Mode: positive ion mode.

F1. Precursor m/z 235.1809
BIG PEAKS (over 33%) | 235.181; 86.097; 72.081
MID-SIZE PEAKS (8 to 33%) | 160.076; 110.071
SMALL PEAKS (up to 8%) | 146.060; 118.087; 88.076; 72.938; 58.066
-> C14H23N2O+; most likely C14H22N2O as [M+H]+. No structure assigned. Likely class: Benzene and substituted derivatives. Confidence 0.93. It comes off at 2.7 min. Collision energy 40.
Peaks:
  m/z 58.066 C3H8N+ loss of C11H15NO
  m/z 72.081 C4H10N+ loss of C10H13NO
  m/z 86.097 C5H12N+ loss of C9H11NO
  m/z 88.076 C4H10NO+ loss of C10H13N
  m/z 235.181 C14H23N2O+ (precursor)

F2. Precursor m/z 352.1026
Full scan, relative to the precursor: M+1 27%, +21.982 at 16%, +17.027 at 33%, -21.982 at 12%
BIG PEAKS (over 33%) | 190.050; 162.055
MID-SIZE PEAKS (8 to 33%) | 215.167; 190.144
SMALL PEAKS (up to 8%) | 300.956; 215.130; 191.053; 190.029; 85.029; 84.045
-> C16H18NO8+; most likely C16H17NO8 as [M+H]+. No structure assigned. Confidence 0.96. It comes off at 4.7 min. Collision energy 40.
Peaks:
  m/z 84.045 C4H6NO+
  m/z 85.029 C4H5O2+
  m/z 162.055 C9H8NO2+ loss of C7H10O6
  m/z 190.050 C10H8NO3+ loss of C6H10O5

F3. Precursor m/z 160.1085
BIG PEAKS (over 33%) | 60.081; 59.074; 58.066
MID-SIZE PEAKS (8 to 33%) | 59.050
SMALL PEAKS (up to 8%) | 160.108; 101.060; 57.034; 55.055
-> The ion is C6H14N3O2+. Confidence 0.99. It comes off at 2.2 min. Collision energy 40.
Peaks:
  m/z 58.066 C3H8N+ loss of C3H6N2O2
  m/z 59.050 C3H7O+ loss of C3H7N3O
  m/z 60.081 C3H10N+ loss of C3H4N2O2
  m/z 160.108 C6H14N3O2+ (precursor)

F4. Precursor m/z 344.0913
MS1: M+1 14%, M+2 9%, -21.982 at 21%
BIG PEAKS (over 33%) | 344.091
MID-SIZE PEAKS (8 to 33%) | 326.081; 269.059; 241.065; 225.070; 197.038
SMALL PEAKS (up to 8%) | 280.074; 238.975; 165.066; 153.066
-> C13H18N3O6S+; most likely C13H17N3O6S as [M+H]+. No structure assigned. Confidence 0.71. It comes off at 2.2 min. Collision energy 40.
Peaks:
  m/z 153.066 C7H9N2O2+ loss of C6H9NO4S
  m/z 165.066 C8H9N2O2+ loss of C5H9NO4S
  m/z 197.038 C8H9N2O2S+ loss of C5H9NO4
  m/z 225.070 C10H13N2O2S+ loss of C3H5NO4
  m/z 241.065 C10H13N2O3S+ loss of C3H5NO3
  m/z 269.059 C11H13N2O4S+ loss of C2H5NO2
  m/z 280.074 C12H14N3O3S+ loss of CH2O2 + H2O
  m/z 326.081 C13H16N3O5S+ loss of H2O
  m/z 344.091 C13H18N3O6S+ (precursor)

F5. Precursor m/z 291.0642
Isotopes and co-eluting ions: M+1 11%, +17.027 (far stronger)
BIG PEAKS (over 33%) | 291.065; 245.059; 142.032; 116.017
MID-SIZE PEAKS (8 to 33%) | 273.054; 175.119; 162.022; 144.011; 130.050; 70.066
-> Best ion formula, uncertain: C10H15N2O6S+. Confidence 0.54. It comes off at 1.4 min. Collision energy 40.
Peaks:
  m/z 70.066 C4H8N+
  m/z 116.017 C4H6NOS+ loss of C6H9NO5
  m/z 130.050 C5H8NO3+ loss of C5H7NO3S
  m/z 142.032 C6H8NOS+ loss of C4H7NO5
  m/z 144.011 C5H6NO2S+ loss of C5H9NO4
  m/z 162.022 C5H8NO3S+ loss of C5H7NO3
  m/z 245.059 C9H13N2O4S+ loss of CH2O2
  m/z 273.054 C10H13N2O5S+ loss of H2O
  m/z 291.065 C10H15N2O6S+ (precursor)

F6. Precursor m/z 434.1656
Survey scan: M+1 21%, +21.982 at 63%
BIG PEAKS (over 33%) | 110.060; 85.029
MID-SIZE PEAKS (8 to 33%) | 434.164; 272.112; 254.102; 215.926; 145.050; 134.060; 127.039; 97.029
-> C18H28NO11+; most likely C18H27NO11 as [M+H]+. No structure assigned. Confidence 0.98. It comes off at 4.7 min. Collision energy 40.
Peaks:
  m/z 85.029 C4H5O2+
  m/z 97.029 C5H5O2+
  m/z 110.060 C6H8NO+
  m/z 127.039 C6H7O3+
  m/z 134.060 C8H8NO+
  m/z 145.050 C6H9O4+
  m/z 254.102 C12H16NO5+ loss of C6H12O6
  m/z 434.164 C18H28NO11+ (precursor)

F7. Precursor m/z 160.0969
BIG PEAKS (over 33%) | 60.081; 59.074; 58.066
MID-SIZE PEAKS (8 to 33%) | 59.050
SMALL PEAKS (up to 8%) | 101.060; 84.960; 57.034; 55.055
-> The ion is C7H14NO3+. Confidence 1.00. It comes off at 2.1 min. Collision energy 40.
Candidates, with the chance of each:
  C[N+](C)(C)C(C=O)CC(=O)O as [M]+ (in silico) 6%
  C[N+](C)(C)C(CC=O)C(=O)O as [M]+ (in silico) 5%
  C[N+](C)(C)CCC(=O)C(=O)O as [M]+ (in silico) 4%
  3-Dehydrocarnitine, C[N+](C)(C)CC(=O)CC(=O)[O-] as [M+H]+ 3%
  none of these 82%
Peaks:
  m/z 58.066 C3H8N+ loss of C4H6O3
  m/z 59.050 C3H7O+ loss of C4H7NO2
  m/z 60.081 C3H10N+ loss of C4H4O3

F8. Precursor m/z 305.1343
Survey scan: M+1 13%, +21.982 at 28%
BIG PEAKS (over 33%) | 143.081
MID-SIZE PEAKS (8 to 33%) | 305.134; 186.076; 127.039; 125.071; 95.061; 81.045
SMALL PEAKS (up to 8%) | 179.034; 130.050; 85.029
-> C12H21N2O7+; most likely C12H20N2O7 as [M+H]+. No structure assigned. Confidence 0.96. It comes off at 1.4 min. Collision energy 40.
Peaks:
  m/z 81.045 C4H5N2+
  m/z 85.029 C4H5O2+
  m/z 95.061 C5H7N2+
  m/z 125.071 C6H9N2O+ loss of C6H12O6
  m/z 127.039 C6H7O3+ loss of C6H14N2O4
  m/z 143.081 C6H11N2O2+ loss of C6H10O5
  m/z 186.076 C8H12NO4+ loss of C4H9NO3
  m/z 305.134 C12H21N2O7+ (precursor)

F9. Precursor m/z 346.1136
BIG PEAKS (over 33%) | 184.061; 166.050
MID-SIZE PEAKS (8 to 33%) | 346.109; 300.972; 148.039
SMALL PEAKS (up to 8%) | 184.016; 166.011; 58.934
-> C14H20NO9+; most likely C14H19NO9 as [M+H]+. No structure assigned. Confidence 0.98. It comes off at 4.5 min. Collision energy 40.
Peaks:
  m/z 148.039 C8H6NO2+ loss of C6H14O7
  m/z 166.050 C8H8NO3+ loss of C6H12O6
  m/z 184.061 C8H10NO4+ loss of C6H10O5

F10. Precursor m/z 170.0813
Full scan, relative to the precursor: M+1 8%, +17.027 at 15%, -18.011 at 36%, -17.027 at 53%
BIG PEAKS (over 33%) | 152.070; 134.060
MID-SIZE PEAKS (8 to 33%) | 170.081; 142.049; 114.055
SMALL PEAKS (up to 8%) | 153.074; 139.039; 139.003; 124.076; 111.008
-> The ion is C8H12NO3+. Likely class: Pyridines and derivatives. Confidence 1.00. It comes off at 2.2 min. Collision energy 40.
Peaks:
  m/z 114.055 C5H8NO2+ loss of C3H4O
  m/z 124.076 C7H10NO+ loss of CH2O2
  m/z 134.060 C8H8NO+ loss of 2 H2O
  m/z 142.049 C6H8NO3+ loss of C2H4
  m/z 152.070 C8H10NO2+ loss of H2O
  m/z 170.081 C8H12NO3+ (precursor)

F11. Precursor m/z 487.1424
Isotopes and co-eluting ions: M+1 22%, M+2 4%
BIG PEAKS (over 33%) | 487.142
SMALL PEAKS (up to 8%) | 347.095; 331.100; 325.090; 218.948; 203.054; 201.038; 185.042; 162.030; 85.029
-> C19H28NaO13+; most likely C19H28O13 as [M+Na]+. No structure assigned. Confidence 0.97. It comes off at 4.7 min. Collision energy 40.
Peaks:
  m/z 85.029 C4H5O2+
  m/z 162.030 C7H7NaO3+•
  m/z 185.042 C6H10NaO5+
  m/z 201.038 C6H10NaO6+
  m/z 203.054 C6H12NaO6+
  m/z 325.090 C13H18NaO8+ loss of C6H10O5
  m/z 331.100 C12H20NaO9+ loss of C7H8O4
  m/z 347.095 C12H20NaO10+ loss of C7H8O3
  m/z 487.142 C19H28NaO13+ (precursor)

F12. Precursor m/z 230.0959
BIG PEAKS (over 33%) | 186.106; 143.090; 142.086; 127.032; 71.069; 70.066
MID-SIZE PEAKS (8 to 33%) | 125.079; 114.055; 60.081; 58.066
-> The ion is C9H16N3O2S+. Likely class: Carboxylic acids and derivatives. Confidence 0.99. It comes off at 1.4 min. Collision energy 40.
Peaks:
  m/z 58.066 C3H8N+ loss of C6H8N2O2S
  m/z 60.081 C3H10N+ loss of C6H6N2O2S
  m/z 70.066 C4H8N+ loss of C5H8N2O2S
  m/z 114.055 C5H8NO2+ loss of C4H8N2S
  m/z 127.032 C5H7N2S+ loss of C4H9NO2
  m/z 142.086 C7H12NO2+ loss of C2H4N2S
  m/z 143.090 C8H15S+ loss of CHN3O2
  m/z 186.106 C8H16N3S+ loss of CO2

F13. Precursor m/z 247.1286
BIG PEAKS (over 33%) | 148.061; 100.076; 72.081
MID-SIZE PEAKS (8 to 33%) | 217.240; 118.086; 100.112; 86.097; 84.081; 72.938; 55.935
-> The ion is C10H19N2O5+. Likely class: Carboxylic acids and derivatives. Confidence 0.95. It comes off at 2.1 min. Collision energy 40.
Candidates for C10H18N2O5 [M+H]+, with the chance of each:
  gamma-glutamylvaline, CC(C)C(NC(=O)CCC(N)C(=O)O)C(=O)O 14%
  2-amino-5-[[(1S)-1-carboxybutyl]amino]-5-oxopentanoic acid, CCCC(NC(=O)CCC(N)C(=O)O)C(=O)O 12%
  Val-Glu, CC(C)C(N)C(=O)NC(CCC(=O)O)C(=O)O 5%
  none of these 69%
Peaks:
  m/z 72.081 C4H10N+ loss of C6H9NO5
  m/z 84.081 C5H10N+ loss of C5H9NO5
  m/z 86.097 C5H12N+ loss of C5H7NO5
  m/z 100.076 C5H10NO+ loss of C5H9NO4
  m/z 100.112 C6H14N+ loss of C4H5NO5
  m/z 118.086 C5H12NO2+ loss of C5H7NO3
  m/z 148.061 C5H10NO4+ loss of C5H9NO

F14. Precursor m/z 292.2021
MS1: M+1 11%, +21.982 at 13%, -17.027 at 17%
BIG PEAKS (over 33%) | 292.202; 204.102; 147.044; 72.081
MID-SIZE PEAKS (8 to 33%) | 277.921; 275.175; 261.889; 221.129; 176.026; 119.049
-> C16H26N3O2+; most likely C16H25N3O2 as [M+H]+. No structure assigned. Confidence 0.94. It comes off at 4.7 min. Collision energy 40.
Candidates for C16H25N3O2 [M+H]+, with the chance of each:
  NCCCCNCCCNC(=O)C=Cc1ccc(O)cc1 (in silico) 19%
  p-Coumaroyl spermidine, NCCCNCCCCNC(=O)C=Cc1ccc(O)cc1 13%
  none of these 68%
Peaks:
  m/z 72.081 C4H10N+
  m/z 119.049 C8H7O+ loss of C8H19N3O
  m/z 147.044 C9H7O2+ loss of C7H19N3
  m/z 204.102 C12H14NO2+ loss of C4H12N2
  m/z 221.129 C12H17N2O2+ loss of C4H9N
  m/z 275.175 C16H23N2O2+ loss of NH3
  m/z 292.202 C16H26N3O2+ (precursor)

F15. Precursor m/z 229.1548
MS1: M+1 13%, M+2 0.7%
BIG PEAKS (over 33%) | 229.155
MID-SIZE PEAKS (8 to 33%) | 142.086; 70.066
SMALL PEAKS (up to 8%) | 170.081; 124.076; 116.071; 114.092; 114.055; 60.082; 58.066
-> The ion is C11H21N2O3+. Likely class: Carboxylic acids and derivatives. Confidence 0.99. It comes off at 2.1 min. Collision energy 40.
Peaks:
  m/z 58.066 C3H8N+ loss of C8H13NO3
  m/z 60.082 C3H10N+ loss of C8H11NO3
  m/z 70.066 C4H8N+ loss of C7H13NO3
  m/z 114.055 C5H8NO2+ loss of C6H13NO
  m/z 114.092 C6H12NO+ loss of C5H9NO2
  m/z 124.076 C7H10NO+ loss of C4H11NO2
  m/z 142.086 C7H12NO2+ loss of C4H9NO
  m/z 170.081 C8H12NO3+ loss of C3H9N
  m/z 229.155 C11H21N2O3+ (precursor)

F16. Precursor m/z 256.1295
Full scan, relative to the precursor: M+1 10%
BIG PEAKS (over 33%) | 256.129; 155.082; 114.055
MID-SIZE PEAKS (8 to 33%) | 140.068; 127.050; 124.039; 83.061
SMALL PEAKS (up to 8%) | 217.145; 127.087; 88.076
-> The ion is C11H18N3O4+. Likely class: Carboxylic acids and derivatives. Confidence 0.96. It comes off at 2.2 min. Collision energy 40.
Peaks:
  m/z 83.061 C4H7N2+ loss of C7H11NO4
  m/z 88.076 C4H10NO+ loss of C7H8N2O3
  m/z 114.055 C5H8NO2+ loss of C6H10N2O2
  m/z 124.039 C6H6NO2+ loss of C5H12N2O2
  m/z 127.050 C5H7N2O2+ loss of C6H11NO2
  m/z 127.087 C6H11N2O+ loss of C5H7NO3
  m/z 155.082 C7H11N2O2+ loss of C4H7NO2
  m/z 256.129 C11H18N3O4+ (precursor)

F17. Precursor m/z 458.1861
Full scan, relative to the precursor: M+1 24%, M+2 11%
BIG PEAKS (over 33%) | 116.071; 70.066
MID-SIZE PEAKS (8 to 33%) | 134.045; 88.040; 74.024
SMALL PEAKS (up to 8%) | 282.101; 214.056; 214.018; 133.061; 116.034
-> The ion is C17H32NO13+. Confidence 0.97. It comes off at 1.4 min. Collision energy 40.
Peaks:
  m/z 70.066 C4H8N+
  m/z 74.024 C2H4NO2+
  m/z 88.040 C3H6NO2+
  m/z 116.071 C5H10NO2+
  m/z 134.045 C4H8NO4+
  m/z 214.056 C5H12NO8+

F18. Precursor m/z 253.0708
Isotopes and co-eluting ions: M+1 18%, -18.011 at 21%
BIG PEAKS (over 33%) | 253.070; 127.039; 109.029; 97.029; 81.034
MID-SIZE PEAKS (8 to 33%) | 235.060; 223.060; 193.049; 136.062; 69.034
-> Best ion formula, uncertain: C12H13O6+. Confidence 0.88. It comes off at 1.4 min. Collision energy 40.
Peaks:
  m/z 69.034 C4H5O+ loss of C8H8O5
  m/z 81.034 C5H5O+ loss of C7H8O5
  m/z 97.029 C5H5O2+ loss of C7H8O4
  m/z 109.029 C6H5O2+ loss of C6H8O4
  m/z 127.039 C6H7O3+ loss of C6H6O3
  m/z 193.049 C10H9O4+ loss of C2H4O2
  m/z 223.060 C11H11O5+ loss of CH2O
  m/z 235.060 C12H11O5+ loss of H2O
  m/z 253.070 C12H13O6+ (precursor)

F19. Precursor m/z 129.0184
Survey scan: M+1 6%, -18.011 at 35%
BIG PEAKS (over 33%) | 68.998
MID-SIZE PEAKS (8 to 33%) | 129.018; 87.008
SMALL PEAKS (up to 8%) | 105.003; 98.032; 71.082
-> The ion is C5H5O4+. Possibly formed in the source. Confidence 0.99. It comes off at 2.1 min. Collision energy 40.
Peaks:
  m/z 68.998 C3HO2+ loss of C2H4O2
  m/z 87.008 C3H3O3+ loss of C2H2O
  m/z 129.018 C5H5O4+ (precursor)

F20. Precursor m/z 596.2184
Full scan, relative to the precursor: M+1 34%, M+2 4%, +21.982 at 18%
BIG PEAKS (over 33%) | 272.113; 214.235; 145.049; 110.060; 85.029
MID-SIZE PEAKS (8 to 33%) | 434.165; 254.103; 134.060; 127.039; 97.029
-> C24H38NO16+; most likely C24H37NO16 as [M+H]+. No structure assigned. Confidence 0.98. It comes off at 4.7 min. Collision energy 40.
Peaks:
  m/z 85.029 C4H5O2+
  m/z 97.029 C5H5O2+
  m/z 110.060 C6H8NO+
  m/z 127.039 C6H7O3+
  m/z 134.060 C8H8NO+
  m/z 145.049 C6H9O4+
  m/z 254.103 C12H16NO5+
  m/z 272.113 C12H18NO6+
  m/z 434.165 C18H28NO11+ loss of C6H10O5

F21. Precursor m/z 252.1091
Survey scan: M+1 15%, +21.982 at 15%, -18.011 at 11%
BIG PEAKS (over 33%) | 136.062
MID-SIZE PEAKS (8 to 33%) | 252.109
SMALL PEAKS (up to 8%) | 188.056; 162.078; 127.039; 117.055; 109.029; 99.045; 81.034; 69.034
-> [M+H]+ of Deoxyadenosine (C10H13N5O3); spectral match. Nc1ncnc2c1ncn2C1CC(O)C(CO)O1 The spectrum does not separate it from cordycepin (Nc1ncnc2c1ncn2C1OC(CO)CC1O). Class: Nucleosides, nucleotides, and analogues > Purine nucleosides. It comes off at 1.4 min. Collision energy 40.
Peaks:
  m/z 69.034 C4H5O+ loss of C6H9N5O2
  m/z 81.034 C5H5O+ loss of C5H9N5O2
  m/z 99.045 C5H7O2+ loss of C5H7N5O
  m/z 117.055 C5H9O3+ loss of C5H5N5
  m/z 136.062 C5H6N5+ loss of C5H8O3
  m/z 252.109 C10H14N5O3+ (precursor)

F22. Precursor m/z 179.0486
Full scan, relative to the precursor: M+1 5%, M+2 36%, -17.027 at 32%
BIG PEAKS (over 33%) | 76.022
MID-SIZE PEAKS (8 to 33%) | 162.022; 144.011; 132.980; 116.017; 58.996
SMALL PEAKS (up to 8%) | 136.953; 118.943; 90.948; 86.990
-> Tentative: Cys-gly (C5H10N2O3S, [M+H]+), C(=O)(O)CN=C(O)C(N)CS, or a close isomer. It comes off at 2.0 min. Collision energy 40.
Peaks:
  m/z 58.996 C2H3S+ loss of C3H8N2O3
  m/z 76.022 C2H6NS+ loss of C3H5NO3
  m/z 86.990 C3H3OS+ loss of C2H8N2O2
  m/z 116.017 C4H6NOS+ loss of CH5NO2
  m/z 144.011 C5H6NO2S+ loss of H2O + NH3
  m/z 162.022 C5H8NO3S+ loss of NH3

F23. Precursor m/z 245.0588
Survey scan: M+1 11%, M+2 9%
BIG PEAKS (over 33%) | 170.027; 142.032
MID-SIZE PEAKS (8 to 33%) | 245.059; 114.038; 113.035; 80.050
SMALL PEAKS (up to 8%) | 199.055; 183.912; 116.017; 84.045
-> Best ion formula, uncertain: C9H13N2O4S+. Likely class: Carboxylic acids and derivatives. Confidence 0.81. It comes off at 1.9 min. Collision energy 40.
Peaks:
  m/z 80.050 C5H6N+ loss of C4H7NO4S
  m/z 84.045 C4H6NO+ loss of C5H7NO3S
  m/z 113.035 C4H5N2O2+ loss of C5H8O2S
  m/z 114.038 C5H8NS+ loss of C4H5NO4
  m/z 116.017 C4H6NOS+ loss of C5H7NO3
  m/z 142.032 C6H8NOS+ loss of C3H5NO3
  m/z 170.027 C7H8NO2S+ loss of C2H5NO2
  m/z 245.059 C9H13N2O4S+ (precursor)

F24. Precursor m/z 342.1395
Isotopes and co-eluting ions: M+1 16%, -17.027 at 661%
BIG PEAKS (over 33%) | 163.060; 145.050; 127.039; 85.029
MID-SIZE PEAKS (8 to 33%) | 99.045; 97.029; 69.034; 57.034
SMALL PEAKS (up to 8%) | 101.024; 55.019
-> C12H24NO10+; most likely C12H20O10 as [M+NH4]+. No structure assigned. Confidence 0.98. It comes off at 1.4 min. Collision energy 40.
Candidates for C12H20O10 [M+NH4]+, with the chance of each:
  bis-fructose 2',1:2,1'-dianhydride, OCC1OC2(COC3(CO2)OC(CO)C(O)C3O)C(O)C1O 11%
  OCC1OC(O)C(O)C(O)C1OC1OC2COC(C2O)C1O 10%
  OCC1OC2OCC3(OCC(O)C(O)C3O)OC2C(O)C1O 10%
  OCC1OC2OC3C(OC(CO)C(O)C3O)OC2C(O)C1O 10%
  OCC1OC2OCC3(OC(CO)C(O)C3O)OC2C(O)C1O 9%
  none of these 50%
Peaks:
  m/z 55.019 C3H3O+
  m/z 57.034 C3H5O+
  m/z 69.034 C4H5O+
  m/z 85.029 C4H5O2+
  m/z 97.029 C5H5O2+
  m/z 99.045 C5H7O2+
  m/z 101.024 C4H5O3+
  m/z 127.039 C6H7O3+
  m/z 145.050 C6H9O4+ loss of C6H15NO6
  m/z 163.060 C6H11O5+ loss of C6H13NO5

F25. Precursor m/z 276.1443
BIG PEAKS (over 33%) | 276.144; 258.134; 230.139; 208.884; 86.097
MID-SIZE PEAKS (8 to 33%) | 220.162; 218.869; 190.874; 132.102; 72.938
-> The ion is C12H22NO6+. Likely class: Carboxylic acids and derivatives. Confidence 0.98. It comes off at 4.0 min. Collision energy 40.
Peaks:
  m/z 86.097 C5H12N+ loss of C7H10O6
  m/z 132.102 C6H14NO2+ loss of C6H8O4
  m/z 230.139 C11H20NO4+ loss of CH2O2
  m/z 258.134 C12H20NO5+ loss of H2O
  m/z 276.144 C12H22NO6+ (precursor)

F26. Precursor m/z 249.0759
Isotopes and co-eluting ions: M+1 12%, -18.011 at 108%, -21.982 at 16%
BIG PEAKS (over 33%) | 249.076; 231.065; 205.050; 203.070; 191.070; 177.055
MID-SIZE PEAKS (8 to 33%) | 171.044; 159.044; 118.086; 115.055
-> The ion is C13H13O5+. Confidence 0.99. It comes off at 1.4 min. Collision energy 40.
Peaks:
  m/z 115.055 C9H7+ loss of C4H6O5
  m/z 159.044 C10H7O2+ loss of C3H6O3
  m/z 171.044 C11H7O2+ loss of C2H6O3
  m/z 177.055 C10H9O3+ loss of C3H4O2
  m/z 191.070 C11H11O3+ loss of C2H2O2
  m/z 203.070 C12H11O3+ loss of CH2O2
  m/z 205.050 C11H9O4+ loss of C2H4O
  m/z 231.065 C13H11O4+ loss of H2O
  m/z 249.076 C13H13O5+ (precursor)

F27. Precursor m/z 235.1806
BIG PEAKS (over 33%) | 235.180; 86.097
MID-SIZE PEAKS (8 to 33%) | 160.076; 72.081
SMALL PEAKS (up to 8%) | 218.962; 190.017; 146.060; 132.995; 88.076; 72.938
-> C14H23N2O+; most likely C14H22N2O as [M+H]+. No structure assigned. Likely class: Carboxylic acids and derivatives. Confidence 0.90. It comes off at 3.9 min. Collision energy 40.
Peaks:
  m/z 72.081 C4H10N+ loss of C10H13NO
  m/z 86.097 C5H12N+ loss of C9H11NO
  m/z 88.076 C4H10NO+ loss of C10H13N
  m/z 235.180 C14H23N2O+ (precursor)

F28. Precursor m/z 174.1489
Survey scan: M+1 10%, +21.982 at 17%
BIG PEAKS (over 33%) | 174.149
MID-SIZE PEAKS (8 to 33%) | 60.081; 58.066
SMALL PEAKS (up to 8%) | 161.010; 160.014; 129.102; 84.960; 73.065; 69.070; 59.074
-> The ion is C9H20NO2+. Likely class: Carboxylic acids and derivatives. Confidence 1.00. It comes off at 4.7 min. Collision energy 40.
Peaks:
  m/z 58.066 C3H8N+ loss of C6H12O2
  m/z 60.081 C3H10N+ loss of C6H10O2
  m/z 69.070 C5H9+ loss of C4H11NO2
  m/z 73.065 C4H9O+ loss of C5H11NO
  m/z 174.149 C9H20NO2+ (precursor)

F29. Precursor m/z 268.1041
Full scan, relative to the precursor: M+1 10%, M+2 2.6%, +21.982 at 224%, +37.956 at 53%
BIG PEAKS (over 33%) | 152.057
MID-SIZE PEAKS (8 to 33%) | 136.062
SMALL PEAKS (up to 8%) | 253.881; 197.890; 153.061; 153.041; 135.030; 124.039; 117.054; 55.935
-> The ion is C10H14N5O4+. Confidence 0.96. It comes off at 4.6 min. Collision energy 40.
Peaks:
  m/z 136.062 C5H6N5+ loss of C5H8O4
  m/z 152.057 C5H6N5O+ loss of C5H8O3

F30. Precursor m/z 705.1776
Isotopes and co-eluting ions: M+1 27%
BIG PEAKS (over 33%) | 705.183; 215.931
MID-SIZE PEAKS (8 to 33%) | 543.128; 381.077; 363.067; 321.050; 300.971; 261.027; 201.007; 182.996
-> Best formula C23H38N4O17P2 as [M+H]+; not identified further. It comes off at 1.8 min. Collision energy 40.
Peaks:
  m/z 182.996 C6H4N2O3P+
  m/z 261.027 C8H10N2O6P+
  m/z 705.183 C23H39N4O17P2+ (precursor)

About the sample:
Organism or sample type: Triticum aestivum
Acquired on: Thermo Q Exactive HF-X Orbitrap
Method: positive polarity, C18
Material: grain
Extract: 80% methanol
Strain: Zhengmai 7698
This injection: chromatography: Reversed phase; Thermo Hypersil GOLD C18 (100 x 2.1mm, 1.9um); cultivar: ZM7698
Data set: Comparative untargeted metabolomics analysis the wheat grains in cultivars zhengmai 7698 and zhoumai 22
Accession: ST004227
